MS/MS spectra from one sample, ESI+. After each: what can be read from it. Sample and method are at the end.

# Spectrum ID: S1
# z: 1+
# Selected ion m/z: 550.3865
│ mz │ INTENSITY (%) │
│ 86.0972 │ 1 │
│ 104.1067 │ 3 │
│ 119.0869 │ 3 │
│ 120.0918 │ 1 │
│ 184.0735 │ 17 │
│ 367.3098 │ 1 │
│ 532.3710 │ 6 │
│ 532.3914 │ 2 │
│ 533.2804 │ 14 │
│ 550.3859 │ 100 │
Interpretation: lysophosphatidylcholine; LPC 20:1; C28H56NO7P; [M+H]+. RT 163 s.
Peaks: 86.0972 C5H12N+; 104.1067 C5H14NO+; 119.0869 C9H11+; 184.0735 C5H15NO4P+; 550.3859 C28H57NO7P+ precursor

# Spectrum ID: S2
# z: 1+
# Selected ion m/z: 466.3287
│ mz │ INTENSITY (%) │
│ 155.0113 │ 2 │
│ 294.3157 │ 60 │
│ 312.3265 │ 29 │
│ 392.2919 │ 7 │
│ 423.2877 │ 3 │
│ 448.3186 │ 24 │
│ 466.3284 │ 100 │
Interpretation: Likely formula C23H48NO6P ([M+H]+, ion C23H49NO6P+). RT 179 s.
Peaks: 294.3157 C20H40N+; 312.3265 C20H42NO+; 392.2919 C20H43NO4P+ (loss of C3H6O2); 423.2877 C21H44O6P+ (loss of C2H5N); 448.3186 C23H47NO5P+ (loss of H2O); 466.3284 C23H49NO6P+ precursor

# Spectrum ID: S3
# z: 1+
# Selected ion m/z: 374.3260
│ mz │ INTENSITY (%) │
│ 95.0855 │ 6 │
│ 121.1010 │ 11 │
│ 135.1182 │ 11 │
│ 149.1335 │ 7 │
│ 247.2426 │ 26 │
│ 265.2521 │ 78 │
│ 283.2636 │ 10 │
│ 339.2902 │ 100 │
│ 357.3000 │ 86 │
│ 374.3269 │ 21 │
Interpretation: [M+NH4]+ of MG 18:1, C21H40O4. RT 184 s.
Peaks: 95.0855 C7H11+; 121.1010 C9H13+; 135.1182 C10H15+; 149.1335 C11H17+; 247.2426 C18H31+; 265.2521 C18H33O+; 283.2636 C18H35O2+ (loss of C3H9NO2); 339.2902 C21H39O3+ (loss of H2O + NH3); 357.3000 C21H41O4+ (loss of NH3); 374.3269 C21H44NO4+ precursor

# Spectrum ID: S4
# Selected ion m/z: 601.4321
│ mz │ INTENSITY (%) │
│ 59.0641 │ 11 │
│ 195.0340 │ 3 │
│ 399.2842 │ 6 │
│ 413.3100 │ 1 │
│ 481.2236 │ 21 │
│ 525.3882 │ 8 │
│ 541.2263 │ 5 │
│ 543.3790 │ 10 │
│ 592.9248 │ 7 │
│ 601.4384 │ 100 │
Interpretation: No confident match or formula. RT 205 s.

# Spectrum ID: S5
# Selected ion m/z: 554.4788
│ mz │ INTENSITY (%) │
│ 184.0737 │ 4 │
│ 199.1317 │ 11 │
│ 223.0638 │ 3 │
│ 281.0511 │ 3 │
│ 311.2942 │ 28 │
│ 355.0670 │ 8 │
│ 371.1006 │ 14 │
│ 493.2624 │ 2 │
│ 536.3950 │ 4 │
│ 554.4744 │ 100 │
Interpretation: Unassigned. RT 211 s.

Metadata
Sample origin: Mus musculus
Time: 36 weeks of age
Method: QTOF positive mode
Genotype: wild type
Strain: BL6 (C57BL/6J)
Material: sciatic nerve
Treatment: control diet
Data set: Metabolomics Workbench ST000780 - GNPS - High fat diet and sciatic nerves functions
